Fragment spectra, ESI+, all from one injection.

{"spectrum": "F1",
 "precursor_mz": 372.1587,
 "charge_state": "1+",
 "ms2": [[148.0501,21.9,"C7H6N3O+"],[148.0869,3.6,"C8H10N3+"],[149.0517,2.8],[176.0820,45.0,"C9H10N3O+"],[177.0846,4.5],[372.1592,100.0,"precursor"]]}
ID: Neutral formula C19H22ClN5O ([M+H]+); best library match Trazodone, SMILES N1(c2cccc(Cl)c2)CCN(CCCn2nc3ccccn3c2=O)CC1. Observed at 194 s.

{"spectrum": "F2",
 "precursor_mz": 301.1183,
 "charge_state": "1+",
 "ms2": [[99.0812,6.1,"C6H11O+"],[125.0583,4.3],[128.0594,4.3],[176.0983,4.3],[183.0928,6.0],[184.0749,6.2,"C12H10NO+"],[184.0990,7.2],[187.0836,7.2],[193.1376,7.0],[195.9570,5.6],[199.0917,6.0],[199.1305,4.4],[210.0876,4.3],[211.0883,23.1],[212.0922,16.6,"C10H14NO4+ (C6H3N lost)"],[225.1068,6.9],[227.0801,13.0,"C13H11N2O2+ (C3H6O2 lost)"],[227.1145,9.6],[228.1007,4.8,"C14H14NO2+ (C2H3NO2 lost)"],[239.1115,5.1],[240.0859,9.9],[241.0404,4.9],[241.0896,11.1],[255.1123,100.0,"C15H15N2O2+ (CH2O2 lost)"],[271.1180,6.0],[283.1074,12.0,"C16H15N2O3+ (H2O lost)"],[292.1402,6.4],[301.1190,52.6,"precursor"]]}
ID: The ion is C16H17N2O4+. Observed at 197 s.

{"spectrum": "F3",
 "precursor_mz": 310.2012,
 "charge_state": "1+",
 "ms2": [[81.0694,9.3,"C6H9+"],[85.0280,53.2,"C4H5O2+"],[93.0710,4.0],[123.0779,4.0],[144.1015,3.4,"C7H14NO2+"],[157.0488,4.7,"C7H9O4+"],[158.0499,4.5],[160.1153,3.5],[163.1104,3.5,"C11H15O+"],[171.8108,3.2],[181.0564,5.8],[189.0328,3.5],[193.0878,4.4],[212.1001,2.7],[221.0803,3.5],[232.9842,4.8],[240.0088,4.7],[249.1154,3.3],[249.9883,3.5],[251.1261,9.8],[252.1287,9.2],[257.1220,3.8],[267.0374,2.9],[270.9517,3.6],[273.9965,5.0],[277.1920,3.6],[304.1766,4.0],[310.2012,100.0,"precursor"]]}
ID: acylcarnitine; CAR 10:3; C17H27NO4; [M+H]+. Double-bond position and branching are not determined. Observed at 207 s.

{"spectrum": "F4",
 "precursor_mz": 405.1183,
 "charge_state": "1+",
 "ms2": [[85.0289,4.2,"C4H5O2+"],[105.0329,7.4,"C7H5O+"],[151.0380,33.2,"C8H7O3+"],[152.0406,3.3],[159.0282,3.2],[229.0857,100.0,"C14H13O3+"],[230.0903,21.2]]}
ID: Ion C20H21O9+, likely [M+H]+ of C20H20O9; structure open. Observed at 212 s.
Possible structures for C20H20O9 [M+H]+ (probability): COc1ccc(C(=O)c2ccccc2)c(OC2OC(C(=O)O)C(O)C(O)C2O)c1 (in silico): 20%; none of these: 80%

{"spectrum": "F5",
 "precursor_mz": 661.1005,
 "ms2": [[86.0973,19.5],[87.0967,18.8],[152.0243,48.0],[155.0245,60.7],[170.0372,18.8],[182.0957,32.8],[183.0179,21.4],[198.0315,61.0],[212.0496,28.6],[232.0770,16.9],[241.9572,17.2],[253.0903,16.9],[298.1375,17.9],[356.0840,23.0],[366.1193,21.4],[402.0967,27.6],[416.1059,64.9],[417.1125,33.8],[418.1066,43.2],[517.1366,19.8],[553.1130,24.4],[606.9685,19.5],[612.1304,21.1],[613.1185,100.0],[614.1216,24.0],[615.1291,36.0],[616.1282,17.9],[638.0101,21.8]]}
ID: No confident match or formula. Observed at 256 s.

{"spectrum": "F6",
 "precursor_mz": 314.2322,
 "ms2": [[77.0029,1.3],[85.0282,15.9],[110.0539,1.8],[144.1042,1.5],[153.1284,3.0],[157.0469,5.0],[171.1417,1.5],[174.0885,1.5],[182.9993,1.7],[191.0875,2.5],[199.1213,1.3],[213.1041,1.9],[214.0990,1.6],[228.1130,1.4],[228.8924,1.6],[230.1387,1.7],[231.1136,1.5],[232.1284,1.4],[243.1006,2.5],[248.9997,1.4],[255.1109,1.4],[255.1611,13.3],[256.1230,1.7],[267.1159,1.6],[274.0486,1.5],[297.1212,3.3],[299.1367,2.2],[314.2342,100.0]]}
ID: No confident match or formula. Observed at 262 s.

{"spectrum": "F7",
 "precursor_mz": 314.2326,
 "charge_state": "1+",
 "ms2": [[81.0713,1.5],[85.0272,28.6,"C4H5O2+"],[86.0315,3.0],[144.1011,2.1,"C7H14NO2+"],[183.1037,1.0],[207.0896,1.0],[213.8943,1.1],[214.0399,1.0],[227.1180,1.3],[255.1108,1.2],[255.1588,9.2,"C14H23O4+ (C3H9N lost)"],[257.1241,1.1],[287.1414,1.1],[288.1273,1.1],[291.0113,1.1],[299.1388,0.9],[302.0425,1.9],[312.2174,0.9],[314.2331,100.0,"precursor"]]}
ID: Level 3: CAR 10:1 | C17H31NO4 | [M+H]+. Observed at 266 s.

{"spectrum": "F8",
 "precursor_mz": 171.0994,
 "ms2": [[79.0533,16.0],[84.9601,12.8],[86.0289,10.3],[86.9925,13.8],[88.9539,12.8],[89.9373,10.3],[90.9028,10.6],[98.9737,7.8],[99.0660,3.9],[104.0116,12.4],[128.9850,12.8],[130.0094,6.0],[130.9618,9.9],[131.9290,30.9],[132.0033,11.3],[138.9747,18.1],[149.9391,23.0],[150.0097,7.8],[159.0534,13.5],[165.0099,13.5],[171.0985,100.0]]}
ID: No confident match or formula. Observed at 270 s.

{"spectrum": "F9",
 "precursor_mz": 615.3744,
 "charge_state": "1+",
 "ms2": [[129.0910,21.5,"C7H13O2+"],[147.1166,11.1,"C11H15+"],[149.1313,10.3,"C11H17+"],[159.1180,8.5],[171.1158,18.4,"C13H15+"],[199.1462,7.4],[201.1609,6.4],[213.1555,6.7],[215.1786,12.8,"C16H23+"],[227.1806,10.7],[241.1927,7.5],[243.1227,6.6,"C12H19O5+"],[255.2127,6.9],[281.0034,7.5],[285.1214,7.0],[323.2650,7.5],[367.3012,17.7],[385.3095,100.0,"C26H41O2+"],[386.3196,32.6],[403.3207,70.4,"C26H43O3+"],[404.3262,14.4],[421.3297,17.4,"C26H45O4+"],[561.3343,9.3],[563.3513,8.6],[579.2272,6.6],[579.3528,11.9,"C32H51O9+ (2 H2O lost)"],[580.3340,8.8],[582.2522,8.1]]}
ID: The ion is C32H55O11+. Observed at 285 s.

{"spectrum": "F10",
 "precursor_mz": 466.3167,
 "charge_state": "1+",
 "ms2": [[147.1169,3.0],[158.0801,8.2,"C7H12NO3+"],[159.1162,3.2,"C12H15+"],[171.1166,4.6,"C13H15+"],[173.1327,3.2,"C13H17+"],[183.1167,3.6,"C14H15+"],[185.1338,3.1],[199.1481,6.1,"C15H19+"],[209.1318,10.2,"C16H17+"],[211.1456,4.1],[213.1630,8.1,"C16H21+"],[225.1638,3.2,"C17H21+"],[227.1417,7.9,"C16H19O+"],[227.1812,3.8],[239.1757,3.0],[319.2422,13.8,"C24H31+"],[337.2528,26.9,"C24H33O+"],[338.2562,8.3],[412.2850,100.0,"C26H38NO3+ (3 H2O lost)"],[413.2865,33.1],[414.2943,4.7],[430.2952,67.3,"C26H40NO4+ (2 H2O lost)"],[431.2979,29.1],[432.2990,4.1],[448.3059,22.2,"C26H42NO5+ (H2O lost)"],[449.3104,5.0],[466.3185,18.6,"precursor"]]}
ID: Putatively glycocholic acid (C26H43NO6, [M+H]+): CC(CCC(=O)NCC(=O)O)C1CCC2C3C(O)CC4CC(O)CCC4(C)C3CC(O)C12C. Observed at 287 s.

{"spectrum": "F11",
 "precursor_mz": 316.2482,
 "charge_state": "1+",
 "ms2": [[85.0277,37.1,"C4H5O2+"],[121.1011,1.1],[144.1015,2.7,"C7H14NO2+"],[155.1419,4.4,"C10H19O+"],[205.0718,1.1],[257.1739,7.8,"C14H25O4+ (C3H9N lost)"],[316.2485,100.0,"precursor"]]}
ID: Lipid: CAR 10:0 (C17H33NO4, [M+H]+). Observed at 293 s.

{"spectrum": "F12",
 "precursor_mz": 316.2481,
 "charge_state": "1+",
 "ms2": [[85.0291,48.6,"C4H5O2+"],[125.0054,3.7],[128.0622,5.5,"C10H8+•"],[144.1013,5.2,"C7H14NO2+"],[147.1203,5.7],[155.1455,4.2],[161.1351,2.5],[197.1365,5.5],[211.2038,4.5],[222.0745,2.2],[239.1430,3.5],[246.3085,7.0],[250.9632,4.5],[291.2791,3.8],[296.2188,5.0],[311.1375,4.3],[314.2664,4.8],[316.2483,100.0,"precursor"]]}
ID: The ion is C17H34NO4+. Observed at 295 s.

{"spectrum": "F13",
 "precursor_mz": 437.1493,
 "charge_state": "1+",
 "ms2": [[153.0704,4.4,"C12H9+"],[163.0525,3.5,"C7H12ClO2+"],[167.0776,4.4],[178.0767,9.9],[180.0805,38.9,"C13H10N+"],[185.0463,3.0],[187.0437,4.5],[190.0650,30.3,"C14H8N+"],[191.0699,8.9],[192.0690,5.3],[205.0729,7.7,"C8H14ClN2O2+"],[206.0800,11.0,"C6H13ClN5O+"],[207.0909,100.0,"C14H11N2+"],[208.0935,10.8],[235.0976,68.2,"C14H11N4+"],[236.1012,16.5],[245.0795,7.5],[437.1512,16.5,"precursor"]]}
ID: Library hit: Losartan carboxylic acid; C22H21ClN6O2; [M+H]+; CCCCc1nc(Cl)c(C(=O)O)n1Cc1ccc(-c2ccccc2-c2nn[nH]n2)cc1. Observed at 316 s.

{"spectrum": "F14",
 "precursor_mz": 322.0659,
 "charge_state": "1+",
 "ms2": [[125.0150,6.3,"C7H6Cl+ chlorobenzyl"],[152.0256,13.6,"C8H7ClN+"],[154.0226,4.0],[155.0254,28.1,"C8H8ClO+"],[157.0223,10.2],[183.0199,19.9,"C9H8ClO2+"],[184.0249,3.0],[184.0523,41.9,"C9H11ClNO+"],[185.0175,4.6,"C9H10ClS+"],[185.0550,4.8],[186.0482,9.8],[212.0473,77.0,"C10H11ClNO2+"],[213.0509,9.1],[214.0443,17.0,"C10H13ClNS+"],[322.0667,100.0,"precursor"]]}
ID: Level 2: Clopidogrel | C16H16ClNO2S | [M+H]+ | COC(=O)C(c1ccccc1Cl)N1CCc2sccc2C1. Observed at 321 s.

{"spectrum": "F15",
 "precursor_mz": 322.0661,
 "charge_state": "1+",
 "ms2": [[125.0148,6.1,"C7H6Cl+ chlorobenzyl"],[152.0252,10.4,"C8H7ClN+"],[154.0227,3.4],[155.0249,24.1,"C8H8ClO+"],[157.0230,7.0],[183.0206,16.2,"C9H8ClO2+"],[184.0518,35.8,"C9H11ClNO+"],[185.0174,5.0,"C9H10ClS+"],[185.0547,3.6],[186.0492,7.5],[212.0476,84.0,"C10H11ClNO2+"],[213.0498,6.8],[214.0447,15.2,"C10H13ClNS+"],[322.0669,100.0,"precursor"]]}
ID: [M+H]+ of Clopidogrel (C16H16ClNO2S); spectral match. COC(=O)C(c1ccccc1Cl)N1CCc2sccc2C1. Observed at 322 s.

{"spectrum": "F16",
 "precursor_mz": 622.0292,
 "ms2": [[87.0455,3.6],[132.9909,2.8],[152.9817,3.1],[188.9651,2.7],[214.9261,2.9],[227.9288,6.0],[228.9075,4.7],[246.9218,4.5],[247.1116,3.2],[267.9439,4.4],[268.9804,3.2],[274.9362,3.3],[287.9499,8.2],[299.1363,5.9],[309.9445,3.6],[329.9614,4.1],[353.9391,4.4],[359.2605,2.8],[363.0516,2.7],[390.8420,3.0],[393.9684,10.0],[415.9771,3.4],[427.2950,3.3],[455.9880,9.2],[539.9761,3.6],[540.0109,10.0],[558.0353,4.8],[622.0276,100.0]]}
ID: No annotation. Observed at 329 s.

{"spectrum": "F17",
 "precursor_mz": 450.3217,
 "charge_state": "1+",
 "ms2": [[158.0809,7.0,"C7H12NO3+"],[161.1319,3.0,"C12H17+"],[175.1493,3.3],[201.1630,4.0,"C15H21+"],[215.1786,3.3,"C16H23+"],[321.2571,6.5,"C24H33+"],[322.2584,3.9,"C16H36NO5+"],[339.2675,8.2,"C24H35O+"],[414.3002,100.0,"C26H40NO3+ (2 H2O lost)"],[415.3041,30.3],[416.3095,5.8],[432.3124,34.2],[433.3161,11.0]]}
ID: C26H43NO5, seen as [M+H]+. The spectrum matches Glycoursodeoxycholic acid, CC(CCC(=O)NCC(=O)O)C1CCC2C3C(O)CC4CC(O)CCC4(C)C3CCC12C (MSI level 2). Observed at 334 s.

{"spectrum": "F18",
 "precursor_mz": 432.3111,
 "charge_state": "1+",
 "ms2": [[76.0392,22.6,"C2H6NO2+"],[107.0847,13.3,"C8H11+"],[119.0863,15.2,"C9H11+"],[121.1001,7.9,"C9H13+"],[145.0996,12.7],[147.1150,8.1],[149.1272,8.1],[159.1861,8.1],[161.1322,15.4,"C12H17+"],[163.1517,7.9],[175.1454,12.0],[176.1538,11.2],[185.1331,8.1],[187.1451,10.2],[190.1250,9.3],[202.1394,7.9],[213.1612,16.2],[215.1772,12.5],[228.0579,10.0],[241.1955,10.2,"C18H25+"],[254.2028,11.4,"C19H26+•"],[292.1853,12.2],[321.2566,25.5,"C24H33+"],[339.2711,26.8],[414.2995,100.0,"C26H40NO3+ (H2O lost)"],[415.2643,8.7],[415.3038,42.3],[432.3071,16.4,"precursor"]]}
ID: The ion is C26H42NO4+. Observed at 334 s.

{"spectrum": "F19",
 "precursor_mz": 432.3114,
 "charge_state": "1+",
 "ms2": [[95.0847,8.8,"C7H11+"],[102.0896,4.5],[121.1029,4.7],[147.1143,8.1],[157.0991,4.4],[158.0784,6.5],[162.0955,4.1],[175.1484,8.2,"C13H19+"],[177.1249,4.1],[177.1616,4.3],[183.1161,4.0,"C14H15+"],[189.1626,4.1,"C14H21+"],[193.1402,4.9],[213.1618,5.7],[238.0192,4.1],[283.1608,4.5],[317.1357,4.0],[321.2610,7.9],[322.2676,5.6],[371.1097,4.1],[389.0953,4.7],[400.1923,5.4],[414.3000,100.0,"C26H40NO3+ (H2O lost)"],[415.3026,27.7],[416.1955,5.4],[416.3141,4.6],[430.2292,5.3],[432.3129,41.2,"precursor"]]}
ID: The ion is C26H42NO4+. Observed at 341 s.

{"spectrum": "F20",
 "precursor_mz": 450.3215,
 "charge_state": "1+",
 "ms2": [[133.0996,3.2],[147.1159,3.6,"C11H15+"],[158.0801,3.9,"C7H12NO3+"],[161.1321,4.5,"C12H17+"],[201.1642,4.1,"C15H21+"],[215.1809,5.3],[229.1612,3.2],[321.2583,6.6,"C24H33+"],[339.2701,13.9],[340.2720,3.4],[414.3011,100.0,"C26H40NO3+ (2 H2O lost)"],[415.3039,28.9],[416.3046,4.6],[432.3108,24.6,"C26H42NO4+ (H2O lost)"],[433.3162,7.3],[450.3245,8.4,"precursor"]]}
ID: [M+H]+ of Glycoursodeoxycholic acid (C26H43NO5); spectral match. CC(CCC(=O)NCC(=O)O)C1CCC2C3C(O)CC4CC(O)CCC4(C)C3CCC12C. Observed at 342 s.

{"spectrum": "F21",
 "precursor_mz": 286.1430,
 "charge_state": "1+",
 "ms2": [[84.9558,3.6],[95.0868,3.3],[115.0354,3.0],[115.0541,16.0,"C9H7+"],[123.9646,3.6],[135.0454,19.3],[135.0774,3.4],[143.0455,5.6],[151.0040,3.9],[151.0954,5.0],[159.0494,3.7],[171.0410,8.0],[173.0610,4.6],[201.0538,100.0,"C12H9O3+ (C5H11N lost)"],[202.0594,7.5],[202.9395,3.0],[212.0642,3.7],[225.1799,8.2],[257.2534,3.0],[258.1557,3.3],[286.1423,92.0,"precursor"]]}
ID: The ion is C17H20NO3+. Class: Benzodioxoles. Observed at 345 s.

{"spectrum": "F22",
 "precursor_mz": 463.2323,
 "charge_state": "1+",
 "ms2": [[141.0182,30.5,"C6H5O4+"],[149.0598,6.1,"C9H9O2+"],[159.0283,7.5,"C6H7O5+"],[165.0897,6.2,"C10H13O2+"],[175.0756,3.0],[184.0741,3.6],[191.1061,51.2,"C12H15O2+"],[192.1118,7.2],[205.1225,32.7,"C13H17O2+"],[206.1258,5.1],[217.1223,19.5,"C14H17O2+"],[218.1229,4.2],[231.1379,6.3,"C15H19O2+"],[245.1560,6.7],[285.1882,5.5],[287.2009,100.0,"C19H27O2+"],[288.2032,20.1],[367.1406,8.8],[445.2231,5.6],[463.2312,48.5,"precursor"]]}
ID: The ion is C25H35O8+. Observed at 346 s.

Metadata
Organism or sample type: Homo sapiens
MS platform: maXis 4G
Preparation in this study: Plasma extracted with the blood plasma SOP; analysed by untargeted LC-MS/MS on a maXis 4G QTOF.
Clinical group: liver cirrhosis
Material: blood plasma
Dataset: Nobel twin study blood plasma
Repository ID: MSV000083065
